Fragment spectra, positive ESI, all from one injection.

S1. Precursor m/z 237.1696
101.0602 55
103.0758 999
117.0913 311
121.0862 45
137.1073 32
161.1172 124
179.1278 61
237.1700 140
C11H25O5+; most likely C11H24O5 as [M+H]+. No structure assigned. Likely class: Organooxygen compounds. (p = 0.98). RT = 3.9 min.
Ranked candidates for C11H24O5 [M+H]+: CC(O)COC(C)COC(C)COCCO 0.29; CC(CO)OCC(C)OCC(C)OCCO (in silico) 0.06; none of these 0.65

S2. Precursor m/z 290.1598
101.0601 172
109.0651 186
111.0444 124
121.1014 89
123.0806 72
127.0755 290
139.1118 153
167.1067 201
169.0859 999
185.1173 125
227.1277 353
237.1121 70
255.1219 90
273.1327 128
Composition C13H24NO6+; not identified further. (p = 0.99). RT = 3.9 min

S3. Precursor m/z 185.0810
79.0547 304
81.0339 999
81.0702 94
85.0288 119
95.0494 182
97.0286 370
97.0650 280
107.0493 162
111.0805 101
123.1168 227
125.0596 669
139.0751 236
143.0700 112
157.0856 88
Peaks explained: 139.0751 C8H11O2+, 125.0596 C7H9O2+, 97.0650 C6H9O+, 97.0286 C5H5O2+, 81.0339 C5H5O+, 79.0547 C6H7+. Composition C9H13O4+; not identified further. (p = 1.00). RT = 3.9 min

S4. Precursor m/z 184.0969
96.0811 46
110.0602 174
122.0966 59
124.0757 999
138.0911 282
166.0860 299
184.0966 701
Fragment formulas: 166.0860 C9H12NO2+, 138.0911 C8H12NO+, 124.0757 C7H10NO+. C9H14NO3+; most likely C9H13NO3 as [M+H]+. No structure assigned. (p = 0.92). RT = 3.9 min.
Ranked candidates for C9H13NO3 [M+H]+: CC1(C)OC(=O)C2C(=O)NCCC21 0.07; O=C(O)CC12CCCN1C(=O)CC2 (in silico) 0.04; none of these 0.89

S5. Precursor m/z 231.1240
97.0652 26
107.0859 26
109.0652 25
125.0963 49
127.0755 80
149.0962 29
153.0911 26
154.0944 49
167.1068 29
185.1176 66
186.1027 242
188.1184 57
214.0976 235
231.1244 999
Fragments: 214.0976 C12H12N3O+, 188.1184 C11H14N3+, 186.1027 C11H12N3+, 125.0963 C8H13O+. C12H15N4O+; most likely C12H14N4O as [M+H]+. No structure assigned. (p = 0.91). RT = 4.0 min

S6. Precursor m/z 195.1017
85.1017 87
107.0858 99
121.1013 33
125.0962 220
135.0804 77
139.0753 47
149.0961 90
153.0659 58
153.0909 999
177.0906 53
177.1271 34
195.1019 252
Composition C11H15O3+; not identified further. (p = 1.00). RT = 4.0 min

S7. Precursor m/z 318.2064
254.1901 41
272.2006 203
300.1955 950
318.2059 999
Composition C19H28NO3+; not identified further. (p = 1.00). RT = 4.0 min

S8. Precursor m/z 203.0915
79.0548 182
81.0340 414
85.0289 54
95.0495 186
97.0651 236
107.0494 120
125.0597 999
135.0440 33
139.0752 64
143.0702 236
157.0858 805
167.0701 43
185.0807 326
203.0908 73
Fragments: 157.0858 C8H13O3+, 125.0597 C7H9O2+, 81.0340 C5H5O+. C9H15O5+; most likely C9H14O5 as [M+H]+. No structure assigned. (p = 0.83). RT = 4.0 min

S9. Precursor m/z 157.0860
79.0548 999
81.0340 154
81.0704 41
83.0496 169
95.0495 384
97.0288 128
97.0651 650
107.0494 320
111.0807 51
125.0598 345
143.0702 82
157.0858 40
Composition C8H13O3+; not identified further. (p = 1.00) May be an in-source fragment of S8. RT = 4.0 min

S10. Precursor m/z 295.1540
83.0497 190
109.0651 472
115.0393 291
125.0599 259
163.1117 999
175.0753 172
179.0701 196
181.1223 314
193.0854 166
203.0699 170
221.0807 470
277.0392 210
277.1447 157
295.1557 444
C16H23O5+; most likely C16H22O5 as [M+H]+. No structure assigned. (p = 0.91). RT = 4.0 min

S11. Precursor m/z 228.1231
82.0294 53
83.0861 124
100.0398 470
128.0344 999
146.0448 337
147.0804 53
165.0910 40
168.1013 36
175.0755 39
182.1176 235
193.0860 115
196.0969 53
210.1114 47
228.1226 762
Composition C11H18NO4+; not identified further. (p = 1.00). RT = 4.0 min

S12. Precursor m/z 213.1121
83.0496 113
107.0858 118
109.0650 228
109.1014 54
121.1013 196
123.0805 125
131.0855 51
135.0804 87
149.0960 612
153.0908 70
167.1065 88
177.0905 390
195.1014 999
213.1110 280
Fragment formulas: 195.1014 C11H15O3+, 177.0905 C11H13O2+, 167.1065 C10H15O2+, 109.0650 C7H9O+, 107.0858 C8H11+, 83.0496 C5H7O+. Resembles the [M+H]+ spectrum of Loliolide (CC1(C)CC(O)CC2(C)OC(=O)C=C12, m/z 197.1172); the precursor differs by +O. Ion C11H17O4+, neutral C11H16O4. The link is tentative. RT = 4.1 min

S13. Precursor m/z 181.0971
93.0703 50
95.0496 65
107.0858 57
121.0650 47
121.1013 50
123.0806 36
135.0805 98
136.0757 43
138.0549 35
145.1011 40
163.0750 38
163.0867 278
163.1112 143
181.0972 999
Main product ions: 163.0867 C9H11N2O+, 107.0858 C8H11+, 95.0496 C6H7O+, 93.0703 C7H9+. Composition C9H13N2O2+; not identified further. (p = 0.99). RT = 4.1 min

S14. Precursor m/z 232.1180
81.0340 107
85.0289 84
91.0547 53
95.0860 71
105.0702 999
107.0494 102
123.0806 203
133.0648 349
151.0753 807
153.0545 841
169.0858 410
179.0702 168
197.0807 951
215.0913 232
Fragment formulas: 197.0807 C10H13O4+, 169.0858 C9H13O3+, 153.0545 C8H9O3+, 151.0753 C9H11O2+, 133.0648 C9H9O+, 105.0702 C8H9+. C10H18NO5+; most likely C10H14O5 as [M+NH4]+. No structure assigned. (p = 0.99). RT = 4.1 min

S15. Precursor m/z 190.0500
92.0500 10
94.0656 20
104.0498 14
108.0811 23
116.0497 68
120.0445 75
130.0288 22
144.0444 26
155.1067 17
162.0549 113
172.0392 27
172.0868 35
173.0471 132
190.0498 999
C10H8NO3+; most likely C10H7NO3 as [M+H]+. No structure assigned. (p = 0.86). RT = 4.1 min

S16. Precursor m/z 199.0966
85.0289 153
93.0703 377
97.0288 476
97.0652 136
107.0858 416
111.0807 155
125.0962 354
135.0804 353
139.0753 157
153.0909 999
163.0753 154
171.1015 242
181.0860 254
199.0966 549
C10H15O4+; most likely C10H14O4 as [M+H]+. No structure assigned. (p = 0.91). RT = 4.1 min

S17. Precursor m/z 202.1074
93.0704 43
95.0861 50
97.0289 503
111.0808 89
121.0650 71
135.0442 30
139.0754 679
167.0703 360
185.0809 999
Composition C9H16NO4+; not identified further. (p = 1.00). RT = 4.1 min

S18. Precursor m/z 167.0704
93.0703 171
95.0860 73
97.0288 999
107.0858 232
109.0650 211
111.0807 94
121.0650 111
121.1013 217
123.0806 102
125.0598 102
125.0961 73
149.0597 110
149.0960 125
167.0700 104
Composition C9H11O3+; not identified further. (p = 1.00) May be an in-source fragment of S17. RT = 4.2 min

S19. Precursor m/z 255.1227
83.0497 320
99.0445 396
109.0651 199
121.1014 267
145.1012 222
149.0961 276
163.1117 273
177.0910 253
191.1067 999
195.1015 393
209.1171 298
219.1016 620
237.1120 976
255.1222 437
Peaks explained: 237.1120 C13H17O4+, 219.1016 C13H15O3+, 209.1171 C12H17O3+, 191.1067 C12H15O2+, 99.0445 C5H7O2+, 83.0497 C5H7O+. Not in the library, but it fragments like a known compound (CC1C(=O)OC2C1CCC1(C)C(=O)C(=O)C(O)C(C)C21) offset by -26.0157 = -C2H2. Formula C13H18O5, [M+H]+. The scaffold is a hypothesis. RT = 4.2 min

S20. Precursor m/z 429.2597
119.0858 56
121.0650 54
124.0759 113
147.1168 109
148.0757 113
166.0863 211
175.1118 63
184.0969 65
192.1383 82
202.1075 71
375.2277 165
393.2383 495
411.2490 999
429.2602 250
C21H37N2O7+; most likely C21H36N2O7 as [M+H]+. No structure assigned. (p = 0.98). RT = 4.2 min

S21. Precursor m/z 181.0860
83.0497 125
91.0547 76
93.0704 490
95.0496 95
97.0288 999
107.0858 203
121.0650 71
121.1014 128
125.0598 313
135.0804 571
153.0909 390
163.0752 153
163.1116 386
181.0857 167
Composition C10H13O3+; not identified further. (p = 1.00) Possibly an in-source product of S16. RT = 4.2 min

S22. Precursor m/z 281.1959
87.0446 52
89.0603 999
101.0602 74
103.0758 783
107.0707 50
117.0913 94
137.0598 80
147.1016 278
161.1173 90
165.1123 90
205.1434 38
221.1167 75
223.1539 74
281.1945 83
Assigned ions: 147.1016 C7H15O3+, 117.0913 C6H13O2+, 103.0758 C5H11O2+, 89.0603 C4H9O2+. C13H29O6+; most likely C13H28O6 as [M+H]+. No structure assigned. Likely class: Organooxygen compounds. (p = 0.98). RT = 4.2 min

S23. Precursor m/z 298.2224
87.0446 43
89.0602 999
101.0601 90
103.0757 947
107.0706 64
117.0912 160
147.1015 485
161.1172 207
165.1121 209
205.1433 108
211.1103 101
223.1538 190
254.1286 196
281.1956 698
C13H32NO6+; most likely C13H28O6 as [M+NH4]+. No structure assigned. Likely class: Organooxygen compounds. (p = 0.98). RT = 4.2 min.
Ranked candidates for C13H28O6 [M+NH4]+: OCCCOCCCOCCCOCCOCCO (in silico) 0.09; OCCCOCC(COCCCO)COCCCO 0.03; COCCOCCCOCCOCCOCCOC (in silico) 0.03; OCCCOCCCOCCOCCOCCCO (in silico) 0.03; none of these 0.82

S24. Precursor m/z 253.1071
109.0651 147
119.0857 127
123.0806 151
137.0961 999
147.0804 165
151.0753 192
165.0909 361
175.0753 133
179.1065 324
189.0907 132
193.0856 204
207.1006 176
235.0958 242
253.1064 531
Peaks explained: 235.0958 C13H15O4+, 179.1065 C11H15O2+, 165.0909 C10H13O2+, 137.0961 C9H13O+. Composition C13H17O5+; not identified further. (p = 1.00). RT = 4.2 min

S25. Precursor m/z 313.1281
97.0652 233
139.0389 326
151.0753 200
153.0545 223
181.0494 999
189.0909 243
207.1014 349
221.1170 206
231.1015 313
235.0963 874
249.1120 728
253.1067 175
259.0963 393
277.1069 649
Main product ions: 235.0963 C13H15O4+, 181.0494 C9H9O4+. C15H21O7+; most likely C15H20O7 as [M+H]+. No structure assigned. (p = 0.95). RT = 4.2 min

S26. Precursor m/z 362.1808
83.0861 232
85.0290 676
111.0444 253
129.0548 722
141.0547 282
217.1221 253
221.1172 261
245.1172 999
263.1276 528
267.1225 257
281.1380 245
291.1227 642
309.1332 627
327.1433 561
Assigned ions: 245.1172 C15H17O3+, 129.0548 C6H9O3+, 85.0290 C4H5O2+. C16H28NO8+; most likely C16H24O8 as [M+NH4]+. No structure assigned. (p = 0.96). RT = 4.2 min

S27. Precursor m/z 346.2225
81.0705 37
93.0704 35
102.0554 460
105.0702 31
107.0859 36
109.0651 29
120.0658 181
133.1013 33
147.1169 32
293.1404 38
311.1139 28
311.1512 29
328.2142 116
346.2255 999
No confident match or formula. RT = 4.2 min

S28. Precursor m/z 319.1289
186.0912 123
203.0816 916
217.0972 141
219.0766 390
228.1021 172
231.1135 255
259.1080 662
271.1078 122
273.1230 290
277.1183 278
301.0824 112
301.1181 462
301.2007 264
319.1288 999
Composition C16H19N2O5+; not identified further. (p = 0.98). RT = 4.3 min

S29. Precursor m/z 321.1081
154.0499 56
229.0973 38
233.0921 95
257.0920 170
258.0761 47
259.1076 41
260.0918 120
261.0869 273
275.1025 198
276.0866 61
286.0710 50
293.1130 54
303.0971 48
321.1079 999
Main product ions: 275.1025 C14H15N2O4+, 261.0869 C13H13N2O4+, 260.0918 C14H14NO4+, 257.0920 C14H13N2O3+. Composition C15H17N2O6+; not identified further. (p = 0.98). RT = 4.3 min

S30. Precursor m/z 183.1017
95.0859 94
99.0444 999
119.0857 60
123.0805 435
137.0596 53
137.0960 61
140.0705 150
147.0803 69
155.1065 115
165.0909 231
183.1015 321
Composition C10H15O3+; not identified further. (p = 1.00). RT = 4.3 min

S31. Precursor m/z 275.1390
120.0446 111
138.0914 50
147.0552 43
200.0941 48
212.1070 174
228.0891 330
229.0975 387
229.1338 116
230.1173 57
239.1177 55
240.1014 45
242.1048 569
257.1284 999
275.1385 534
Composition C15H19N2O3+; not identified further. (p = 1.00). RT = 4.3 min

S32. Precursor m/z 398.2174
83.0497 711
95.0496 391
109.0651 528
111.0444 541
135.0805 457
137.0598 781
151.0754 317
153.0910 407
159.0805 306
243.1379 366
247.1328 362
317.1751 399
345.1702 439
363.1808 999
C20H32NO7+; most likely C20H28O7 as [M+NH4]+. No structure assigned. (p = 0.99). RT = 4.3 min

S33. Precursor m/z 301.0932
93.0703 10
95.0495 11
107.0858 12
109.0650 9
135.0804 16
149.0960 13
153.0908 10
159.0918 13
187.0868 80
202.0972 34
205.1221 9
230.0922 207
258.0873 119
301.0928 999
Main product ions: 258.0873 C13H12N3O3+, 230.0922 C12H12N3O2+, 187.0868 C11H11N2O+. Ion formula probably C14H13N4O4+. (p = 0.56). RT = 4.3 min

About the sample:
Organism listed for the study: Bacillariophyta
Mass spectrometer: Q Exactive
Preparation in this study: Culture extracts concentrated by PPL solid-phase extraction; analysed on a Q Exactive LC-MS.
Sample metadata: extract: PPL solid-phase extraction
Dataset: Non-targeted metabolomics of diatom culture extracts
